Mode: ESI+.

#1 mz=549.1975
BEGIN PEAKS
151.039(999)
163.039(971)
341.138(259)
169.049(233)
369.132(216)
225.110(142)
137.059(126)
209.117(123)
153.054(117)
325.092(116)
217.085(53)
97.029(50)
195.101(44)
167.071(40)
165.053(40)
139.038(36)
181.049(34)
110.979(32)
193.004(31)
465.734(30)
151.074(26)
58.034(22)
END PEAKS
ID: The ion is C27H33O12+. (p = 0.94). Retention time: 5.5 min.
Peak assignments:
  369.132 C21H21O6+ loss of C6H12O6
  341.138 C20H21O5+
  325.092 C15H17O8+
  209.117 C12H17O3+
  195.101 C11H15O3+
  169.049 C8H9O4+
  163.039 C9H7O3+
  153.054 C8H9O3+
  151.039 C8H7O3+
  137.059 C8H9O2+
  97.029 C5H5O2+

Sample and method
Organism: Osmanthus fragrans
Acquired on: Orbitrap Fusion
Setting: botanical garden, adult live plants
Material: stem
Project: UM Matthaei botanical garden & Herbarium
Tags: Plant peptides
